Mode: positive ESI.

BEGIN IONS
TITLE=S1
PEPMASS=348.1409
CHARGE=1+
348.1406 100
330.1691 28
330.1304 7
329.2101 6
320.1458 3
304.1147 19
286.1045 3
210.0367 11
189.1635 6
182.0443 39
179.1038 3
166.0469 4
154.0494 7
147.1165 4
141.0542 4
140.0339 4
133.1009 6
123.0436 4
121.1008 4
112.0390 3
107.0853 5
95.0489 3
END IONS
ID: C16H23NNaO6+; most likely C16H23NO6 as [M+Na]+. No structure assigned. Eluted at 3.9 min.
Peak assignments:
- m/z 348.1406 C16H23NNaO6+ precursor
- m/z 330.1304 C16H21NNaO5+ (H2O lost)
- m/z 320.1458 C15H23NNaO5+ (CO lost)
- m/z 304.1147 C14H19NNaO5+ (C2H4O lost)
- m/z 286.1045 C14H17NNaO4+ (C2H6O2 lost)
- m/z 210.0367 C7H9NNaO5+
- m/z 189.1635 C14H21+
- m/z 182.0443 C8H8NO4+
- m/z 179.1038 C9H16NaO2+
- m/z 166.0469 C6H9NNaO3+
- m/z 154.0494 C7H8NO3+
- m/z 147.1165 C11H15+
- m/z 141.0542 C7H9O3+
- m/z 140.0339 C6H6NO3+
- m/z 133.1009 C10H13+
- m/z 123.0436 C7H7O2+
- m/z 112.0390 C5H6NO2+
- m/z 107.0853 C8H11+
- m/z 95.0489 C6H7O+

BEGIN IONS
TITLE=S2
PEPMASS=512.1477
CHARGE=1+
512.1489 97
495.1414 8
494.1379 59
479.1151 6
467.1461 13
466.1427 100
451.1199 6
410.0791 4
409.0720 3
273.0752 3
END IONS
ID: Best formula C23H19F2N7O5 as [M+H]+; not identified further. Eluted at 4.2 min.
Peak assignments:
- m/z 512.1489 C23H20F2N7O5+ precursor
- m/z 494.1379 C23H18F2N7O4+ (H2O lost)
- m/z 466.1427 C22H18F2N7O3+ (CH2O2 lost)

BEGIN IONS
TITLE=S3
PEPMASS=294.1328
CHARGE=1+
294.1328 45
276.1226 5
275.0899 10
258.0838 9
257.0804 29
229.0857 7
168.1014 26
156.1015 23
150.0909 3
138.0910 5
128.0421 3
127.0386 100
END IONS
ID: C15H20NO5+; most likely C15H19NO5 as [M+H]+. No structure assigned. Eluted at 4.2 min.
Peak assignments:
- m/z 294.1328 C15H20NO5+ precursor
- m/z 276.1226 C15H18NO4+ (H2O lost)
- m/z 229.0857 C14H13O3+ (CH7NO2 lost)
- m/z 168.1014 C9H14NO2+
- m/z 156.1015 C8H14NO2+
- m/z 138.0910 C8H12NO+
- m/z 127.0386 C6H7O3+

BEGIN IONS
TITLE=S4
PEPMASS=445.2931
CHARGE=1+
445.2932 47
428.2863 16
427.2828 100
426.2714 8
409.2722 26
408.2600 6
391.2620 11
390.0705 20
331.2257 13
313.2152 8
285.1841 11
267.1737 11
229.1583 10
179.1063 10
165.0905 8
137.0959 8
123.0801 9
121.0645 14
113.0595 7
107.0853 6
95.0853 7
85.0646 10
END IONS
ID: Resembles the [M+H]+ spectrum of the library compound (C=C1CCC2(OC1)OC1CC3C4CC=C5CC(O)CC(OC6OCC(O)C(O)C6O)C5(C)C4CCC3(C)C1(O)C2C, m/z 577.3371); the precursor differs by -C5H8O4. Likely C27H40O5, observed as [M+H]+. The link is tentative. Eluted at 4.3 min.
Peak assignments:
- m/z 445.2932 C27H41O5+ precursor
- m/z 427.2828 C27H39O4+ (H2O lost)
- m/z 409.2722 C27H37O3+ (2 H2O lost)
- m/z 391.2620 C27H35O2+ (3 H2O lost)
- m/z 285.1841 C19H25O2+
- m/z 267.1737 C19H23O+
- m/z 229.1583 C16H21O+
- m/z 179.1063 C11H15O2+
- m/z 165.0905 C10H13O2+
- m/z 137.0959 C9H13O+
- m/z 123.0801 C8H11O+
- m/z 121.0645 C8H9O+
- m/z 107.0853 C8H11+
- m/z 95.0853 C7H11+

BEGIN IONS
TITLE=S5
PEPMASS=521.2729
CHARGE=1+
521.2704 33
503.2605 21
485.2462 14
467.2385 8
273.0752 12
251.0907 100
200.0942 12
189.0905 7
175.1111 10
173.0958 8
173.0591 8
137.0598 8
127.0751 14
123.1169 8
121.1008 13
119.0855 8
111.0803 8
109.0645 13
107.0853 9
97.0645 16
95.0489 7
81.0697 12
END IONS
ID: The ion is C28H41O9+. Eluted at 4.4 min.
Peak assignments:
- m/z 521.2704 C28H41O9+ precursor
- m/z 273.0752 C15H13O5+
- m/z 251.0907 C13H15O5+
- m/z 189.0905 C12H13O2+
- m/z 175.1111 C12H15O+
- m/z 173.0958 C12H13O+
- m/z 173.0591 C11H9O2+
- m/z 137.0598 C8H9O2+
- m/z 127.0751 C7H11O2+
- m/z 123.1169 C9H15+
- m/z 119.0855 C9H11+
- m/z 111.0803 C7H11O+
- m/z 109.0645 C7H9O+
- m/z 107.0853 C8H11+
- m/z 97.0645 C6H9O+
- m/z 95.0489 C6H7O+
- m/z 81.0697 C6H9+

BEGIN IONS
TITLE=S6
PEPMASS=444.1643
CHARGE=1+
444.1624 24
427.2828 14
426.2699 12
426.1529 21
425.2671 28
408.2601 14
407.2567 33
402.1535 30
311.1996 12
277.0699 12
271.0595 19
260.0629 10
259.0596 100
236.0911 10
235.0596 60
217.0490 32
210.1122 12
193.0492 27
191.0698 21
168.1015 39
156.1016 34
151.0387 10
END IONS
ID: C23H26NO8+; most likely C23H25NO8 as [M+H]+. No structure assigned. Eluted at 4.5 min.
Peak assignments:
- m/z 444.1624 C23H26NO8+ precursor
- m/z 426.1529 C23H24NO7+ (H2O lost)
- m/z 402.1535 C21H24NO7+ (C2H2O lost)
- m/z 277.0699 C14H13O6+
- m/z 271.0595 C15H11O5+
- m/z 259.0596 C14H11O5+
- m/z 236.0911 C12H14NO4+
- m/z 235.0596 C12H11O5+
- m/z 217.0490 C12H9O4+
- m/z 210.1122 C11H16NO3+
- m/z 193.0492 C10H9O4+
- m/z 191.0698 C11H11O3+
- m/z 168.1015 C9H14NO2+
- m/z 156.1016 C8H14NO2+
- m/z 151.0387 C8H7O3+

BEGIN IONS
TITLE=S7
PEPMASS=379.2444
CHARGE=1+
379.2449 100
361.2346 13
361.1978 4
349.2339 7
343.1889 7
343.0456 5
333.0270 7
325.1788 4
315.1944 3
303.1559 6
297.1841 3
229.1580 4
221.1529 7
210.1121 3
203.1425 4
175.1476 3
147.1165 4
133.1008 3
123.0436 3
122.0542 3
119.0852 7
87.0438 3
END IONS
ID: C20H36NaO5+; most likely C20H36O5 as [M+Na]+. No structure assigned. Eluted at 4.5 min.
Peak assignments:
- m/z 379.2449 C20H36NaO5+ precursor
- m/z 361.2346 C20H34NaO4+ (H2O lost)
- m/z 349.2339 C19H34NaO4+ (CH2O lost)
- m/z 221.1529 C14H21O2+
- m/z 203.1425 C14H19O+
- m/z 175.1476 C13H19+
- m/z 147.1165 C11H15+
- m/z 133.1008 C10H13+
- m/z 123.0436 C7H7O2+
- m/z 119.0852 C9H11+
- m/z 87.0438 C4H7O2+

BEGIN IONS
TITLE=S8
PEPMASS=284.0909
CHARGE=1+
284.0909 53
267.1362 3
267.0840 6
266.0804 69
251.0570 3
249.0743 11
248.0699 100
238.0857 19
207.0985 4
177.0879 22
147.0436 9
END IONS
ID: C16H14NO4+; most likely C16H13NO4 as [M+H]+. No structure assigned. Eluted at 4.5 min.
Peak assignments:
- m/z 284.0909 C16H14NO4+ precursor
- m/z 266.0804 C16H12NO3+ (H2O lost)
- m/z 248.0699 C16H10NO2+ (2 H2O lost)
- m/z 238.0857 C15H12NO2+ (CH2O2 lost)
- m/z 147.0436 C9H7O2+

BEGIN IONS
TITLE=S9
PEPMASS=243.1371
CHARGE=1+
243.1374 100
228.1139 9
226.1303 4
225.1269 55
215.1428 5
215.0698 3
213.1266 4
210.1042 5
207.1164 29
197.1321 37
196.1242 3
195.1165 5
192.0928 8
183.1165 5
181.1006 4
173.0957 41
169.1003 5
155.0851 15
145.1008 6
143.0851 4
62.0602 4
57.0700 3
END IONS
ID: The ion is C16H19O2+. Eluted at 5.4 min.
Peak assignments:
- m/z 243.1374 C16H19O2+ precursor
- m/z 228.1139 C15H16O2+•
- m/z 225.1269 C16H17O+ (H2O lost)
- m/z 215.1428 C15H19O+ (CO lost)
- m/z 213.1266 C15H17O+ (CH2O lost)
- m/z 210.1042 C15H14O+•
- m/z 207.1164 C16H15+ (2 H2O lost)
- m/z 197.1321 C15H17+ (CH2O2 lost)
- m/z 195.1165 C15H15+ (CH4O2 lost)
- m/z 192.0928 C15H12+•
- m/z 183.1165 C14H15+ (C2H4O2 lost)
- m/z 181.1006 C14H13+ (C2H6O2 lost)
- m/z 173.0957 C12H13O+ (C4H6O lost)
- m/z 169.1003 C13H13+ (C3H6O2 lost)
- m/z 155.0851 C12H11+ (C4H8O2 lost)
- m/z 145.1008 C11H13+ (C5H6O2 lost)
- m/z 143.0851 C11H11+
- m/z 57.0700 C4H9+

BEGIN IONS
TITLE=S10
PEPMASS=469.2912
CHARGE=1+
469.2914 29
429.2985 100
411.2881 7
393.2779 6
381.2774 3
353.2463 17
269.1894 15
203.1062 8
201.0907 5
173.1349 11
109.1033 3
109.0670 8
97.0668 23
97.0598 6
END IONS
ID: The ion is C27H42NaO5+. This ion alone may not settle the call. Eluted at 6.3 min.
Peak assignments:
- m/z 469.2914 C27H42NaO5+ precursor
- m/z 429.2985 C27H41O4+ (HNaO lost)
- m/z 411.2881 C27H39O3+ (H3NaO2 lost)
- m/z 393.2779 C27H37O2+ (H5NaO3 lost)
- m/z 353.2463 C24H33O2+
- m/z 269.1894 C19H25O+
- m/z 203.1062 C13H15O2+
- m/z 201.0907 C13H13O2+

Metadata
Organism: Alternaria
Instrument: Q Exactive
Time: 3 weeks
Extract: ethyl acetate
Material: fungal culture extract
Method: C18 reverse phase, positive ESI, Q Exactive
Data set: Chemical and Genetic Fungal Diversity
Accession: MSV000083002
